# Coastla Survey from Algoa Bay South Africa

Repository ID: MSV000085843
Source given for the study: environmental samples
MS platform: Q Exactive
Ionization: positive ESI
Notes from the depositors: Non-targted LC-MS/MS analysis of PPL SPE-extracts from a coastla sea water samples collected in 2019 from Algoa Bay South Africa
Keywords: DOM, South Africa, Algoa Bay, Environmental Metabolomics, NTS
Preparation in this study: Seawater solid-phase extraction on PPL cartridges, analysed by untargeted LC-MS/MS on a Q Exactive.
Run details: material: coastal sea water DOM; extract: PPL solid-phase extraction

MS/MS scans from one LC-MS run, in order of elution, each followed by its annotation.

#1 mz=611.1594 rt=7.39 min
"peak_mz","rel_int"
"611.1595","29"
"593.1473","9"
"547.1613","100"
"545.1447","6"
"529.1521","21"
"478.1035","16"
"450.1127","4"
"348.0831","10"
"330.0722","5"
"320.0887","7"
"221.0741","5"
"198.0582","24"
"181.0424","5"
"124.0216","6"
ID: Unknown.

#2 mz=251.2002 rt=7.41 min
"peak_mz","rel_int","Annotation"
"251.2003","52","C16H27O2+ precursor"
"215.1792","18","C16H23+ loss of 2 H2O"
"147.1169","33","C11H15+"
"145.1010","13",""
"135.1171","21","C10H15+"
"133.1015","14","C10H13+"
"123.1170","38","C9H15+"
"121.1013","25","C9H13+"
"109.1015","93","C8H13+"
"107.0859","20","C8H11+"
"95.0860","92","C7H11+"
"93.0703","19","C7H9+"
"81.0705","100","C6H9+"
"79.0548","16","C6H7+"
ID: The ion is C16H27O2+. Estimated probability 1.00.

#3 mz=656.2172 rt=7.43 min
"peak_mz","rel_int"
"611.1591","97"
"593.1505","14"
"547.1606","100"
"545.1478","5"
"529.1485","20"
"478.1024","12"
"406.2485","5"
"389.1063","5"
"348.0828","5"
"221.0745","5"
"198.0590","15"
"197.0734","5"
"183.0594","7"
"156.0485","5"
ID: Not annotated.

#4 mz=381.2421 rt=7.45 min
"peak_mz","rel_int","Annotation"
"381.2422","100","C25H33O3+ precursor"
"173.0960","26","C12H13O+"
"161.0958","13","C11H13O+"
"159.1169","8","C12H15+"
"157.1009","8","C12H13+"
"151.0753","11","C9H11O2+"
"147.0806","13","C10H11O+"
"145.1014","13","C11H13+"
"135.0807","10","C9H11O+"
"133.1013","9","C10H13+"
"131.0859","8","C10H11+"
"119.0859","8","C9H11+"
"105.0703","13","C8H9+"
"95.0494","22","C6H7O+"
ID: The ion is C25H33O3+. Estimated probability 0.96.

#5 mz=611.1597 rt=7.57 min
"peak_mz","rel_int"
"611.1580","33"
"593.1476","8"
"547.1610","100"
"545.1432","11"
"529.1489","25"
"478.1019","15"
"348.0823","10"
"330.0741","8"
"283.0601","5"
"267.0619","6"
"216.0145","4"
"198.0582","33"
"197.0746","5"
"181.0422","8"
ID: Not annotated.

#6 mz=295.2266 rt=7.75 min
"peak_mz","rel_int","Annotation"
"295.2279","35","C18H31O3+ precursor"
"277.2162","100","C18H29O2+ loss of H2O"
"179.1432","22","C12H19O+"
"165.1276","21","C11H17O+"
"151.1121","35","C10H15O+"
"147.1165","28","C11H15+"
"133.1012","34","C10H13+"
"121.1017","23","C9H13+"
"111.0806","71","C7H11O+"
"105.0703","23","C8H9+"
"95.0859","30","C7H11+"
"93.0705","31","C7H9+"
"83.0861","27","C6H11+"
"81.0704","41","C6H9+"
ID: The ion is C18H31O3+. Estimated probability 1.00.

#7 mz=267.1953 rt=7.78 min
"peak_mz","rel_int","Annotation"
"267.1953","79","C16H27O3+ precursor"
"249.1849","28","C16H25O2+ loss of H2O"
"221.1901","43","C15H25O+ loss of CH2O2"
"153.0906","22","C9H13O2+"
"139.1118","32","C9H15O+"
"137.0962","100","C9H13O+"
"123.0807","23","C8H11O+"
"121.1013","22","C9H13+"
"119.0856","34","C9H11+"
"109.1016","37","C8H13+"
"95.0860","57","C7H11+"
"93.0705","33","C7H9+"
"83.0860","29","C6H11+"
"81.0705","26","C6H9+"
ID: Likely formula C16H26O3 ([M+H]+, ion C16H27O3+). Estimated probability 0.78.
Possible structures for C16H26O3 [M+H]+ (probability): 9-(5-propylfuran-2-yl)nonanoic acid, CCCc1ccc(CCCCCCCCC(=O)O)o1 (0.12); 5-Butyl-2-furanoctanoic acid, CCCCc1ccc(CCCCCCCC(=O)O)o1 (0.12); something else (0.76)

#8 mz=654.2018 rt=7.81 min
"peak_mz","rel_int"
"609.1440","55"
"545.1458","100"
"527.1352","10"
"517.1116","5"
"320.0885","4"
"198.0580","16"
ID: Not annotated.

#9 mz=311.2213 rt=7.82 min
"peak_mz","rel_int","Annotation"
"293.2110","100","C18H29O3+ loss of H2O"
"275.1999","33",""
"195.1385","16","C12H19O2+"
"163.1117","41","C11H15O+"
"149.0960","16","C10H13O+"
"141.1272","18","C9H17O+"
"125.0963","33","C8H13O+"
"107.0860","21","C8H11+"
"97.1016","28","C7H13+"
"95.0861","15","C7H11+"
"95.0495","24","C6H7O+"
"93.0704","20","C7H9+"
"83.0862","21","C6H11+"
"81.0706","22","C6H9+"
ID: The ion is C18H31O4+. Likely class: Fatty Acyls. Estimated probability 1.00.

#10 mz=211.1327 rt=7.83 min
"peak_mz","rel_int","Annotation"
"211.1330","23","C12H19O3+ precursor"
"193.1224","53","C12H17O2+ loss of H2O"
"175.1116","27","C12H15O+ loss of 2 H2O"
"157.1013","29","C12H13+ loss of 3 H2O"
"119.0857","23","C9H11+ loss of C3H8O3"
"105.0703","24","C8H9+"
"95.0497","45","C6H7O+"
"91.0547","31","C7H7+"
"83.0861","41","C6H11+"
"83.0498","31","C5H7O+"
"81.0705","25","C6H9+"
"81.0341","100","C5H5O+"
"80.9484","24",""
"79.0549","27","C6H7+"
ID: The ion is C12H19O3+. Estimated probability 1.00.
Possible structures for C12H18O3 [M+H]+ (probability): 2-furan-octanoic acid, O=C(O)CCCCCCCc1ccco1 (0.47); something else (0.53)

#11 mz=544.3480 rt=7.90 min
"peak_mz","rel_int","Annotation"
"544.3482","100","C28H50NO9+ precursor"
"526.3359","3",""
"512.3220","41","C27H46NO8+ loss of CH4O"
"494.3120","2","C27H44NO7+ loss of CH6O2"
"277.1810","2","C17H25O3+"
"236.1492","43","C10H22NO5+"
"162.1127","4","C7H16NO3+"
"144.1017","8","C7H14NO2+"
"137.0596","7","C8H9O2+"
"100.1125","7","C6H14N+"
ID: Formula only (level 4): C28H49NO9, [M+H]+.

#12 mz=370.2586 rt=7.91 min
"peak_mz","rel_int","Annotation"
"145.1012","48","C11H13+"
"139.0753","100",""
"133.1010","53","C10H13+"
"131.0857","59","C10H11+"
"129.0702","42","C10H9+"
"119.0858","48","C9H11+"
"117.0701","59","C9H9+"
"111.0807","82",""
"105.0704","49","C8H9+"
"95.0860","52","C7H11+"
"93.0704","83","C7H9+"
"91.0547","62","C7H7+"
"81.0705","61","C6H9+"
"79.0549","53","C6H7+"
ID: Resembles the [M+NH4]+ spectrum of cholic acid (CC(CCC(=O)O)C1CCC2C3C(O)CC4CC(O)CCC4(C)C3CC(O)C12C, m/z 426.3214); the precursor differs by -C4H8. That gives C20H32O5 ([M+NH4]+). The scaffold is a hypothesis.

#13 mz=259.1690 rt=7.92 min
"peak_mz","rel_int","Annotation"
"259.1692","100","C17H23O2+ precursor"
"241.1588","36","C17H21O+ loss of H2O"
"223.1480","31","C17H19+ loss of 2 H2O"
"213.1632","14","C16H21+ loss of CH2O2"
"199.1479","19","C15H19+ loss of C2H4O2"
"181.1013","19","C14H13+ loss of C3H10O2"
"157.1014","27","C12H13+"
"145.1013","24","C11H13+"
"131.0857","51","C10H11+"
"129.0700","14","C10H9+"
"117.0702","46","C9H9+"
"105.0703","14","C8H9+"
"91.0547","25","C7H7+"
"79.0549","15","C6H7+"
ID: The ion is C17H23O2+. Estimated probability 1.00.

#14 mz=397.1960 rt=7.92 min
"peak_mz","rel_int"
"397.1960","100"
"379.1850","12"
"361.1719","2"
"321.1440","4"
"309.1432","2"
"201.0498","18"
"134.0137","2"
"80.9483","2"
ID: Unknown.

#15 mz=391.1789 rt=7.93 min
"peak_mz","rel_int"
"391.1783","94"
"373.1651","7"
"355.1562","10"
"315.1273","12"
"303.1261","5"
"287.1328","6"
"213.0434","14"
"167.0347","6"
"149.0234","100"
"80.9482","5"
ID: Not annotated.

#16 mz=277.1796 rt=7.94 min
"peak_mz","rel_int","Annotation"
"277.1798","41","C17H25O3+ precursor"
"259.1695","68","C17H23O2+ loss of H2O"
"241.1587","34","C17H21O+ loss of 2 H2O"
"157.1012","42","C12H13+"
"145.1013","39","C11H13+"
"131.0856","100","C10H11+"
"121.1014","57","C9H13+"
"119.0857","48","C9H11+"
"117.0701","63","C9H9+"
"105.0703","36","C8H9+"
"93.0704","58","C7H9+"
"91.0547","62","C7H7+"
"81.0705","49","C6H9+"
"79.0549","46","C6H7+"
ID: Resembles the [M+H]+ spectrum of 8-[3-oxo-2-[(E)-pent-2-enyl]cyclopenten-1-yl]octanoic acid (CCC=CCC1=C(CCCCCCCC(=O)O)CCC1=O, m/z 293.2111); the precursor differs by -CH4. That gives C17H24O3 ([M+H]+). The formula is firmer than the structure.

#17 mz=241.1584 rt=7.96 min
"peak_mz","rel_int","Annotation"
"241.1586","100","C17H21O+ precursor"
"223.1484","45","C17H19+ loss of H2O"
"213.1638","7","C16H21+ loss of CO"
"197.1323","10","C15H17+ loss of C2H4O"
"195.1174","12","C15H15+ loss of C2H6O"
"181.1011","23","C14H13+ loss of C3H8O"
"171.1167","7","C13H15+ loss of C4H6O"
"157.1013","53","C12H13+ loss of C5H8O"
"155.0854","8","C12H11+ loss of C5H10O"
"145.1010","8","C11H13+ loss of C6H8O"
"143.0858","7","C11H11+ loss of C6H10O"
"131.0855","11","C10H11+"
"129.0696","18","C10H9+"
"91.0548","8","C7H7+"
ID: The ion is C17H21O+. Estimated probability 0.99. Possibly an in-source product of 13.

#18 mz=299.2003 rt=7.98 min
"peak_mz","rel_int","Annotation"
"299.2003","100","C20H27O2+ precursor"
"281.1899","31","C20H25O+ loss of H2O"
"263.1795","18","C20H23+ loss of 2 H2O"
"197.1325","17","C15H17+"
"185.1326","16","C14H17+"
"183.1169","15","C14H15+"
"171.1169","23","C13H15+"
"157.1015","22","C12H13+"
"145.1012","14","C11H13+"
"143.0855","31","C11H11+"
"131.0858","15","C10H11+"
"129.0699","22","C10H9+"
"117.0700","15","C9H9+"
"91.0547","17","C7H7+"
ID: The ion is C20H27O2+. Estimated probability 1.00.

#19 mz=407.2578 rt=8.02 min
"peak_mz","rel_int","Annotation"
"407.2583","100","C27H35O3+ precursor"
"199.1121","12","C14H15O+"
"171.1168","15","C13H15+"
"161.0961","12","C11H13O+"
"159.1169","14","C12H15+"
"157.1015","16","C12H13+"
"145.1011","28","C11H13+"
"143.0858","14","C11H11+"
"131.0856","11","C10H11+"
"119.0860","17","C9H11+"
"105.0702","21","C8H9+"
"95.0495","25","C6H7O+"
"93.0704","14","C7H9+"
"81.0705","13","C6H9+"
ID: Ion formula probably C27H35O3+. Estimated probability 0.84.

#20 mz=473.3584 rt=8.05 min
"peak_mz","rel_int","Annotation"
"473.3585","25","C25H49N2O6+ precursor"
"455.3483","7","C25H47N2O5+ loss of H2O"
"437.3360","9",""
"419.3268","10","C25H43N2O3+ loss of 3 H2O"
"116.0707","10","C5H10NO2+"
"115.0869","100","C5H11N2O+"
ID: Likely formula C25H48N2O6 ([M+H]+, ion C25H49N2O6+). Estimated probability 0.92.
Possible structures for C25H48N2O6 [M+H]+ (probability): NCCCC(NC(=O)CC(O)CCCCCCCCCCCCCCCCC(=O)O)C(=O)O (in silico) (0.07); CCCCCC(O)CCC1C(O)CC(O)C1CCCCCCC(=O)NC(CCCN)C(=O)O (in silico) (0.04); something else (0.89)

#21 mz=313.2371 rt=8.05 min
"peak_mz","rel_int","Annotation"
"295.2267","100","C18H31O3+ loss of H2O"
"277.2161","71","C18H29O2+ loss of 2 H2O"
"189.1121","29","C9H17O4+"
"169.1222","32","C10H17O2+"
"141.1274","80","C9H17O+"
"135.1169","21","C10H15+"
"125.0962","26","C8H13O+"
"109.1016","28","C8H13+"
"107.0858","28","C8H11+"
"99.0809","19","C6H11O+"
"97.1017","28","C7H13+"
"95.0859","26","C7H11+"
"93.0704","23","C7H9+"
"81.0704","30","C6H9+"
ID: The ion is C18H33O4+. Estimated probability 1.00.

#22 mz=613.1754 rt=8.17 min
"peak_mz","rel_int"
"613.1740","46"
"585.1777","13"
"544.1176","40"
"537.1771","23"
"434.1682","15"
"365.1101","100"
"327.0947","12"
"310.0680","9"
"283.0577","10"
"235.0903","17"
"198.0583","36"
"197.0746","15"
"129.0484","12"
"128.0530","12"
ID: No annotation.

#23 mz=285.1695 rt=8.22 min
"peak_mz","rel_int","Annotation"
"253.1435","100","C14H21O4+ loss of CH4O"
"235.1329","46","C14H19O3+ loss of CH6O2"
"217.1232","10","C14H17O2+ loss of CH8O3"
"207.1383","13","C13H19O2+ loss of C2H6O3"
"199.1121","10","C14H15O+ loss of CH10O4"
"189.1275","29","C13H17O+ loss of C2H8O4"
"171.1167","14","C13H15+"
"161.1323","31","C12H17+"
"147.0806","13","C10H11O+"
"137.0595","9","C8H9O2+"
"123.0442","67","C7H7O2+"
"119.0858","11","C9H11+"
"109.1014","9","C8H13+"
"107.0858","11","C8H11+"
ID: Likely formula C15H24O5 ([M+H]+, ion C15H25O5+). Estimated probability 0.97.

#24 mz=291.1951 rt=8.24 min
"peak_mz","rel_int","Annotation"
"291.1954","100","C18H27O3+ precursor"
"273.1846","51","C18H25O2+ loss of H2O"
"175.1117","32","C12H15O+"
"135.0806","48","C9H11O+"
"133.1014","31","C10H13+"
"131.0856","35","C10H11+"
"119.0857","40","C9H11+"
"109.0651","35","C7H9O+"
"107.0495","36","C7H7O+"
"105.0702","37","C8H9+"
"93.0704","38","C7H9+"
"91.0547","36","C7H7+"
"81.0705","78","C6H9+"
"79.0549","43","C6H7+"
ID: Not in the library, but it fragments like 8-[3-oxo-2-[(E)-pent-2-enyl]cyclopenten-1-yl]octanoic acid (CCC=CCC1=C(CCCCCCCC(=O)O)CCC1=O) offset by -2.0157 = -H2. Likely C18H26O3, observed as [M+H]+. Probably two fewer hydrogens (one more ring or double bond); the site is not known. The scaffold is a hypothesis.

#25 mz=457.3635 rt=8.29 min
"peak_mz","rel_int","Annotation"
"439.3535","15","C25H47N2O4+ loss of H2O"
"421.3425","12","C25H45N2O3+ loss of 2 H2O"
"403.3318","8","C25H43N2O2+ loss of 3 H2O"
"116.0708","9","C5H10NO2+"
"115.0868","100","C5H11N2O+"
ID: Likely formula C25H48N2O5 ([M+H]+, ion C25H49N2O5+). Estimated probability 0.97.

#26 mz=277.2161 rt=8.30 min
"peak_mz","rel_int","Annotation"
"277.2157","100","C18H29O2+ precursor"
"149.1323","44","C11H17+"
"147.1171","22","C11H15+"
"135.1169","77","C10H15+"
"133.1012","27","C10H13+"
"121.1015","77","C9H13+"
"119.0858","31","C9H11+"
"109.1016","22","C8H13+"
"107.0859","64","C8H11+"
"95.0861","44","C7H11+"
"93.0703","95","C7H9+"
"91.0549","23","C7H7+"
"81.0706","46","C6H9+"
"79.0549","48","C6H7+"
ID: The ion is C18H29O2+. Estimated probability 1.00.

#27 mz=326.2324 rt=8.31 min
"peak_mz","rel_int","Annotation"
"273.1846","99","C18H25O2+ loss of 2 H2O + NH3"
"179.1070","44","C11H15O2+"
"175.1115","47","C12H15O+"
"161.0960","54","C11H13O+"
"151.0753","100","C9H11O2+"
"133.1009","40","C10H13+"
"123.0807","84","C8H11O+"
"121.1015","41","C9H13+"
"119.0857","41","C9H11+"
"107.0859","74","C8H11+"
"95.0859","50","C7H11+"
"93.0704","44","C7H9+"
"81.0705","60","C6H9+"
"79.0549","73","C6H7+"
ID: Likely formula C18H28O4 ([M+NH4]+, ion C18H32NO4+). Estimated probability 0.97.

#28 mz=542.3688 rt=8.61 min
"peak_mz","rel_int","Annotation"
"524.3580","100","C29H50NO7+ loss of H2O"
"506.3475","13","C29H48NO6+ loss of 2 H2O"
"289.2168","5","C19H29O2+"
"236.1489","54","C10H22NO5+"
"165.1273","5","C11H17O+"
"144.1017","7","C7H14NO2+"
ID: Ion formula probably C29H52NO8+. Estimated probability 0.63.

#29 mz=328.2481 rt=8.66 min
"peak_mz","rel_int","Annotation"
"275.2007","100","C18H27O2+ loss of 2 H2O + NH3"
"189.1120","67","C9H17O4+"
"171.1019","19","C9H15O3+"
"149.0958","19","C10H13O+"
"147.1168","16","C11H15+"
"133.1012","20","C10H13+"
"125.0963","70","C8H13O+"
"107.0860","71","C8H11+"
"105.0702","18","C8H9+"
"97.1016","54","C7H13+"
"93.0704","14","C7H9+"
"83.0860","14","C6H11+"
"81.0706","20","C6H9+"
"79.0550","19","C6H7+"
ID: Likely formula C18H30O4 ([M+NH4]+, ion C18H34NO4+). Estimated probability 0.96.

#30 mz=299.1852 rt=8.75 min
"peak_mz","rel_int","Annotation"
"267.1590","67","C15H23O4+ loss of CH4O"
"249.1484","42","C15H21O3+ loss of CH6O2"
"231.1383","7","C15H19O2+ loss of CH8O3"
"221.1539","9","C14H21O2+ loss of C2H6O3"
"213.1270","10","C15H17O+ loss of CH10O4"
"203.1432","13","C14H19O+ loss of C2H8O4"
"185.1324","9","C14H17+"
"137.0598","100","C8H9O2+"
"129.0700","8","C10H9+"
"119.0859","7","C9H11+"
"111.0445","11","C6H7O2+"
"107.0860","15","C8H11+"
"95.0860","10","C7H11+"
"81.0706","10","C6H9+"
ID: Likely formula C16H26O5 ([M+H]+, ion C16H27O5+). Estimated probability 0.96.
Possible structures for C16H26O5 [M+H]+ (probability): 9-(2-methoxy-3,4-dimethyl-5-oxofuran-2-yl)nonanoic acid, COC1(CCCCCCCCC(=O)O)OC(=O)C(C)=C1C (in silico) (0.13); something else (0.87)
